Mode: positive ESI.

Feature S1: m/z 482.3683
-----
81.0704 Th / 10 <C6H9+>
97.0650 Th / 6 <C6H9O+>
99.0808 Th / 32 <C6H11O+>
101.0966 Th / 10 <C6H13O+>
115.0756 Th / 34 <C6H11O2+>
117.0913 Th / 15 <C6H13O2+>
157.1223 Th / 100 <C9H17O2+>
175.1330 Th / 10 <C9H19O3+>
215.1636 Th / 10 <C12H23O3+>
441.2987 Th / 17
-----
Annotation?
Ion C24H52NO8+, likely [M+NH4]+ of C24H48O8; structure open. (p = 0.97). RT = 6.4 min.
Possible structures for C24H48O8 [M+NH4]+ (probability): C=CCOCC(C)OCC(C)OCC(C)OCC(C)OCC(C)OCC(C)OCC(C)O (in silico): 16%; 1,5,9,13,17,21,25,29-octaoxacyclodotriacontane, C1COCCCOCCCOCCCOCCCOCCCOCCCOCCCOC1: 5%; CCC(C)(C)C(=O)OCCCOCCCOCCCOCCCOCCCOCCCO: 5%; other: 74%

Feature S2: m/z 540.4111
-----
81.0704 Th / 9 <C6H9+>
97.0652 Th / 5 <C6H9O+>
99.0808 Th / 35 <C6H11O+>
101.0964 Th / 12 <C6H13O+>
115.0756 Th / 30 <C6H11O2+>
117.0912 Th / 17 <C6H13O2+>
157.1223 Th / 100 <C9H17O2+>
175.1325 Th / 9 <C9H19O3+>
215.1637 Th / 8 <C12H23O3+>
233.1747 Th / 5 <C12H25O4+>
-----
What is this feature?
Ion C27H58NO9+, likely [M+NH4]+ of C27H54O9; structure open. Class: Organooxygen compounds. (p = 0.96). RT = 6.5 min.
Possible structures for C27H54O9 [M+NH4]+ (probability): C=CCOCC(C)OCC(C)OCC(C)OCC(C)OCC(C)OCC(C)OCC(C)OCC(C)O (in silico): 20%; other: 80%

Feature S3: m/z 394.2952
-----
95.0859 Th / 12 <C7H11+>
105.0702 Th / 100 <C8H9+>
130.0650 Th / 14
151.0748 Th / 13 <C9H11O2+>
191.1427 Th / 27 <C13H19O+>
209.1530 Th / 28 <C13H21O2+>
313.2173 Th / 41 <C21H29O2+ loss of C2H11NO2>
331.2259 Th / 12 <C21H31O3+ loss of C2H9NO>
376.1896 Th / 13
394.2986 Th / 12 <C23H40NO4+ precursor>
-----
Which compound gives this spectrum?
The ion is C23H40NO4+. (p = 0.93). RT = 6.5 min

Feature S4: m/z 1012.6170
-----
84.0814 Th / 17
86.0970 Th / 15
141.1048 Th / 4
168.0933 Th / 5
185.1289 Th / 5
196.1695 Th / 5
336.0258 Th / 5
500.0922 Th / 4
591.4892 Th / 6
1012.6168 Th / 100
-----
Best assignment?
No confident match or formula. RT = 6.7 min

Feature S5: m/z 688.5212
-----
87.0445 Th / 9 <C4H7O2+>
89.0602 Th / 100 <C4H9O2+>
133.0859 Th / 67 <C6H13O3+>
177.1121 Th / 22 <C8H17O4+>
503.3062 Th / 18 <C22H47O12+>
-----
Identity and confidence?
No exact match. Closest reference: Polidocanol, CCCCCCCCCCCCOCCOCCOCCOCCOCCOCCOCCOCCOCCO ([M+NH4]+ 600.4681), shifted by +88.0524 (+C4H8O2). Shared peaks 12, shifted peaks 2. Ion C34H74NO12+, neutral C34H70O12. The formula is firmer than the structure. RT = 6.8 min

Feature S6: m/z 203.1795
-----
81.0701 Th / 43 <C6H9+>
95.0856 Th / 94 <C7H11+>
107.0855 Th / 30 <C8H11+ loss of C7H12>
109.1011 Th / 75 <C8H13+ loss of C7H10>
119.0853 Th / 40 <C9H11+ loss of C6H12>
123.1165 Th / 37 <C9H15+ loss of C6H8>
133.1007 Th / 53 <C10H13+ loss of C5H10>
147.1162 Th / 52 <C11H15+ loss of C4H8>
161.1318 Th / 59 <C12H17+ loss of C3H6>
203.1786 Th / 100 <C15H23+ precursor>
-----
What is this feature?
The ion is C15H23+. (p = 1.00). RT = 6.8 min

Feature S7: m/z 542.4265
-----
85.1017 Th / 17 <C6H13+>
87.0445 Th / 4 <C4H7O2+>
89.0602 Th / 100 <C4H9O2+>
117.0912 Th / 6 <C6H13O2+>
133.0859 Th / 52 <C6H13O3+>
177.1120 Th / 17 <C8H17O4+>
243.2315 Th / 6 <C15H31O2+>
287.2590 Th / 5
371.2281 Th / 6 <C16H35O9+>
525.3999 Th / 11 <C27H57O9+ loss of NH3>
-----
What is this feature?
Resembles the [M+NH4]+ spectrum of Polidocanol (CCCCCCCCCCCCOCCOCCOCCOCCOCCOCCOCCOCCOCCO, m/z 600.4681); the precursor differs by -C3H6O. 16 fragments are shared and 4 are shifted. Formula C27H56O9, [M+NH4]+. The formula is firmer than the structure. RT = 6.8 min

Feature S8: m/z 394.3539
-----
85.1018 Th / 12 <C6H13+>
89.0602 Th / 84
105.0702 Th / 15 <C8H9+>
111.0442 Th / 12 <C6H7O2+>
133.0858 Th / 38
177.1122 Th / 10
195.1223 Th / 60 <C8H19O5+>
227.2006 Th / 13
349.2943 Th / 100 <C19H41O5+ loss of C2H7N>
394.3507 Th / 51 <C21H48NO5+ precursor>
-----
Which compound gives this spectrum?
Ion C21H48NO5+, likely [M+NH4]+ of C21H44O5; structure open. Class: Organooxygen compounds. (p = 0.94). RT = 6.9 min.
Possible structures for C21H44O5 [M+NH4]+ (probability): 2-[2-[2-(2-tridecoxyethoxy)ethoxy]ethoxy]ethanol, CCCCCCCCCCCCCOCCOCCOCCOCCO: 41%; other: 59%

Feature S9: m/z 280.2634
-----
81.0704 Th / 92 <C6H9+>
83.0861 Th / 54 <C6H11+>
95.0859 Th / 100 <C7H11+>
97.1016 Th / 42 <C7H13+>
109.1014 Th / 74 <C8H13+>
123.1169 Th / 36 <C9H15+>
133.1011 Th / 33 <C10H13+>
245.2261 Th / 76 <C18H29+ loss of H2O + NH3>
263.2367 Th / 87 <C18H31O+ loss of NH3>
280.2632 Th / 54 <C18H34NO+ precursor>
-----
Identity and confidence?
The ion is C18H34NO+. Class: Fatty Acyls. (p = 0.99). RT = 7.0 min

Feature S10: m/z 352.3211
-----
81.0704 Th / 61 <C6H9+>
83.0860 Th / 19 <C6H11+>
95.0859 Th / 66 <C7H11+>
97.1016 Th / 12 <C7H13+>
109.1014 Th / 40 <C8H13+>
121.1013 Th / 11 <C9H13+>
123.1169 Th / 26 <C9H15+>
317.2834 Th / 16 <C22H37O+ loss of H2O + NH3>
335.2942 Th / 100 <C22H39O2+ loss of NH3>
352.3207 Th / 30 <C22H42NO2+ precursor>
-----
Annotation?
The ion is C22H42NO2+. (p = 1.00). RT = 7.1 min

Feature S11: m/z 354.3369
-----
81.0704 Th / 66 <C6H9+>
83.0861 Th / 82 <C6H11+>
95.0860 Th / 80 <C7H11+>
97.1016 Th / 100 <C7H13+>
109.1014 Th / 37 <C8H13+>
111.1171 Th / 53 <C8H15+>
116.0707 Th / 35 <C5H10NO2+>
123.1169 Th / 29 <C9H15+>
319.2995 Th / 42 <C22H39O+ loss of H2O + NH3>
354.3363 Th / 41 <C22H44NO2+ precursor>
-----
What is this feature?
Level 3: related to the [M+H]+ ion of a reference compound, NCCCCCCCCCCCCCCCC(=O)C1CCCCC1, with +O (+15.9949 Da). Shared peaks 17, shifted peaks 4. Formula C22H43NO2, [M+H]+. The formula is firmer than the structure. RT = 7.2 min

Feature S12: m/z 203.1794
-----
81.0703 Th / 39 <C6H9+>
95.0858 Th / 81 <C7H11+>
107.0857 Th / 26 <C8H11+ loss of C7H12>
109.1013 Th / 64 <C8H13+ loss of C7H10>
119.0855 Th / 35 <C9H11+ loss of C6H12>
123.1168 Th / 34 <C9H15+ loss of C6H8>
133.1010 Th / 47 <C10H13+ loss of C5H10>
147.1165 Th / 49 <C11H15+ loss of C4H8>
161.1322 Th / 57 <C12H17+ loss of C3H6>
203.1791 Th / 100 <C15H23+ precursor>
-----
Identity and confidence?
The ion is C15H23+. (p = 1.00). RT = 7.3 min

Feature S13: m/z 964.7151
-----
83.0861 Th / 4 <C6H11+>
85.1017 Th / 17 <C6H13+>
87.0446 Th / 18 <C4H7O2+>
89.0602 Th / 100 <C4H9O2+>
97.1016 Th / 7 <C7H13+>
117.0912 Th / 12 <C6H13O2+>
131.0703 Th / 4 <C6H11O3+>
133.0859 Th / 47 <C6H13O3+>
177.1121 Th / 14 <C8H17O4+>
-----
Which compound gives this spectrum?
Ion C48H102NO17+, likely [M+NH4]+ of C48H98O17; structure open. (p = 0.96). RT = 7.5 min.
Possible structures for C48H98O17 [M+NH4]+ (probability): CCCCCCCCCCCCCCCCOCCOCCOCCOCCOCCOCCOCCOCCOCCOCCOCCOCCOCCOCCOCCOCCO: 30%; other: 70%

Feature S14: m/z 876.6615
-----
83.0860 Th / 5 <C6H11+>
85.1017 Th / 17 <C6H13+>
87.0445 Th / 15 <C4H7O2+>
89.0601 Th / 100 <C4H9O2+>
97.1015 Th / 7 <C7H13+>
117.0911 Th / 10 <C6H13O2+>
133.0859 Th / 52 <C6H13O3+>
177.1120 Th / 16 <C8H17O4+>
313.3095 Th / 4 <C20H41O2+>
-----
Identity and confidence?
Ion C44H94NO15+, likely [M+NH4]+ of C44H90O15; structure open. Class: Organooxygen compounds. (p = 0.96). RT = 7.6 min.
Possible structures for C44H90O15 [M+NH4]+ (probability): CCCCCCCCCCCCCCCCOCCOCCOCCOCCOCCOCCOCCOCCOCCOCCOCCOCCOCCOCCO: 43%; other: 57%

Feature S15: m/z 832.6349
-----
83.0861 Th / 5 <C6H11+>
85.1017 Th / 16 <C6H13+>
87.0445 Th / 12 <C4H7O2+>
89.0601 Th / 100 <C4H9O2+>
97.1015 Th / 7 <C7H13+>
117.0911 Th / 11 <C6H13O2+>
133.0859 Th / 51 <C6H13O3+>
177.1120 Th / 17 <C8H17O4+>
313.3097 Th / 4 <C20H41O2+>
832.6362 Th / 4 <C42H90NO14+ precursor>
-----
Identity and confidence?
Ion C42H90NO14+, likely [M+NH4]+ of C42H86O14; structure open. Class: Organooxygen compounds. (p = 0.96). RT = 7.6 min.
Possible structures for C42H86O14 [M+NH4]+ (probability): CCCCCCCCCCCCCCCCOCCOCCOCCOCCOCCOCCOCCOCCOCCOCCOCCOCCOCCO: 30%; other: 70%

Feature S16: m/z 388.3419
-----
83.0496 Th / 5 <C5H7O+>
101.0600 Th / 40 <C5H9O2+>
111.0443 Th / 61 <C6H7O2+>
129.0546 Th / 100 <C6H9O3+>
147.0651 Th / 84 <C6H11O4+>
241.1796 Th / 5
259.1900 Th / 7 <C14H27O4+>
-----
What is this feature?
The ion is C22H46NO4+. Class: Fatty Acyls. (p = 1.00). RT = 7.8 min

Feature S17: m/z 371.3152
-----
83.0497 Th / 8 <C5H7O+>
101.0601 Th / 56 <C5H9O2+>
111.0443 Th / 75 <C6H7O2+>
128.0330 Th / 8
129.0546 Th / 100 <C6H9O3+>
147.0651 Th / 80 <C6H11O4+>
-----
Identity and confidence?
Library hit: Di(2-ethylhexyl) adipate; C22H42O4; [M+H]+; CCCCC(CC)COC(=O)CCCCC(=O)OCC(CC)CCCC. Compound class: Lipids and lipid-like molecules / Fatty Acyls. RT = 7.8 min

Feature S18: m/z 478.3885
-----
81.0704 Th / 99 <C6H9+>
93.0703 Th / 39 <C7H9+>
95.0859 Th / 100 <C7H11+>
107.0858 Th / 56 <C8H11+>
109.1014 Th / 71 <C8H13+>
119.0856 Th / 40 <C9H11+>
121.1013 Th / 63 <C9H13+>
135.1168 Th / 44 <C10H15+>
149.1324 Th / 68 <C11H17+>
161.1323 Th / 43 <C12H17+>
-----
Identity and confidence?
The ion is C29H52NO4+. (p = 0.99). RT = 7.9 min

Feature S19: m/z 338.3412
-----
81.0704 Th / 39 <C6H9+>
83.0861 Th / 61 <C6H11+>
95.0859 Th / 43 <C7H11+>
97.1016 Th / 61 <C7H13+>
111.1170 Th / 31 <C8H15+>
121.1013 Th / 28 <C9H13+>
135.1168 Th / 33 <C10H15+>
303.3043 Th / 37 <C22H39+ loss of H2O + NH3>
321.3148 Th / 43 <C22H41O+ loss of NH3>
338.3413 Th / 100 <C22H44NO+ precursor>
-----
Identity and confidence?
The ion is C22H44NO+. Class: Fatty Acyls. Possibly formed in the source. (p = 1.00). RT = 8.0 min

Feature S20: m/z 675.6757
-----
81.0704 Th / 14 <C6H9+>
83.0860 Th / 22 <C6H11+>
95.0859 Th / 16 <C7H11+>
97.1015 Th / 23 <C7H13+>
109.1014 Th / 12 <C8H13+>
111.1170 Th / 12 <C8H15+>
135.1167 Th / 13 <C10H15+>
303.3042 Th / 20 <C22H39+>
321.3148 Th / 29 <C22H41O+>
338.3413 Th / 100 <C22H44NO+>
-----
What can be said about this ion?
The ion is C44H87N2O2+. Class: Fatty Acyls. (p = 0.99). RT = 8.0 min

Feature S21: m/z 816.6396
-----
83.0861 Th / 5 <C6H11+>
85.1017 Th / 16 <C6H13+>
87.0445 Th / 12 <C4H7O2+>
89.0602 Th / 100 <C4H9O2+>
97.1016 Th / 7 <C7H13+>
111.1171 Th / 4 <C8H15+>
117.0912 Th / 10 <C6H13O2+>
133.0859 Th / 50 <C6H13O3+>
177.1120 Th / 17 <C8H17O4+>
-----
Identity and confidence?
Ion C42H90NO13+, likely [M+NH4]+ of C42H86O13; structure open. Class: Organooxygen compounds. (p = 0.97). RT = 8.2 min.
Possible structures for C42H86O13 [M+NH4]+ (probability): CCCCCCCCCCCCCCCCCCOCCOCCOCCOCCOCCOCCOCCOCCOCCOCCOCCOCCO: 30%; other: 70%

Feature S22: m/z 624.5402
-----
85.1017 Th / 17 <C6H13+>
89.0602 Th / 100
95.0496 Th / 23 <C6H7O+>
105.0338 Th / 24 <C7H5O+>
133.0859 Th / 69
177.1119 Th / 28
327.2014 Th / 13 <C14H31O8+>
485.3637 Th / 10
579.4846 Th / 24 <C32H67O8+ loss of C2H7N>
624.5419 Th / 56 <C34H74NO8+ precursor>
-----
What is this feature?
Ion C34H74NO8+, likely [M+NH4]+ of C34H70O8; structure open. Class: Organooxygen compounds. (p = 0.93). RT = 8.3 min.
Possible structures for C34H70O8 [M+NH4]+ (probability): CCCCCCCCCCCCCCCCCCCCOCCOCCOCCOCCOCCOCCOCCO (in silico): 16%; CC(C)CCCC(C)CCCC(C)CCCC(C)CCOCCOCCOCCOCCOCCOCCOCCO: 6%; other: 78%

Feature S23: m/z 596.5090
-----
83.0861 Th / 5 <C6H11+>
85.1017 Th / 17 <C6H13+>
89.0602 Th / 100
97.1016 Th / 8 <C7H13+>
111.1171 Th / 5 <C8H15+>
133.0859 Th / 54
177.1120 Th / 18
327.2011 Th / 8 <C14H31O8+>
341.3412 Th / 5
579.4828 Th / 12 <C32H67O8+ loss of NH3>
-----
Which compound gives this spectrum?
Ion C32H70NO8+, likely [M+NH4]+ of C32H66O8; structure open. Class: Organooxygen compounds. (p = 0.97). RT = 8.3 min.
Possible structures for C32H66O8 [M+NH4]+ (probability): CCCCCCCCCCCCCCCCCCOCCOCCOCCOCCOCCOCCOCCO: 51%; other: 49%

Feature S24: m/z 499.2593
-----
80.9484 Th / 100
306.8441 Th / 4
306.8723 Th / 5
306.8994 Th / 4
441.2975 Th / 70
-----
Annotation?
No confident match or formula. RT = 8.4 min

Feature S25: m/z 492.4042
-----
85.1017 Th / 100 <C6H13+>
99.1171 Th / 5 <C7H15+>
149.0233 Th / 98 <C8H5O3+>
167.0342 Th / 17 <C8H7O4+>
307.1896 Th / 6 <C18H27O4+>
447.3577 Th / 4
-----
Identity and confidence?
Ion C30H54NO4+, likely [M+NH4]+ of C30H50O4; structure open. Class: Benzene and substituted derivatives. (p = 0.94). RT = 8.8 min.
Possible structures for C30H50O4 [M+NH4]+ (probability): Diundecyl phthalate, CCCCCCCCCCCOC(=O)c1ccccc1C(=O)OCCCCCCCCCCC: 4%; bis(9-methyldecyl) benzene-1,4-dicarboxylate, CC(C)CCCCCCCCOC(=O)c1ccc(C(=O)OCCCCCCCCC(C)C)cc1: 3%; CCCCCCCCCCCCOC(=O)c1ccc(C(=O)OCCCCCCCCCC)cc1 (in silico): 3%; other: 90%

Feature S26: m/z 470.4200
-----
95.0860 Th / 22 <C7H11+>
109.1015 Th / 18 <C8H13+>
119.0858 Th / 19 <C9H11+>
133.1012 Th / 24 <C10H13+>
135.1169 Th / 13 <C10H15+>
137.0961 Th / 13 <C9H13O+>
147.1167 Th / 14 <C11H15+>
151.1481 Th / 20 <C11H19+>
175.1481 Th / 98 <C13H19+>
193.1587 Th / 100 <C13H21O+>
-----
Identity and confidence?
The ion is C28H56NO4+. Class: Fatty Acyls. (p = 0.98). RT = 8.8 min

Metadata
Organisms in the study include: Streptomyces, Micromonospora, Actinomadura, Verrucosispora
Instrument: Q Exactive
Strain: PTE-040
Method: Q Exactive, C18, positive mode
Extract: ethyl acetate
Time: 7 days
Medium: medium A1
Material: bacterial culture crude extract
Project: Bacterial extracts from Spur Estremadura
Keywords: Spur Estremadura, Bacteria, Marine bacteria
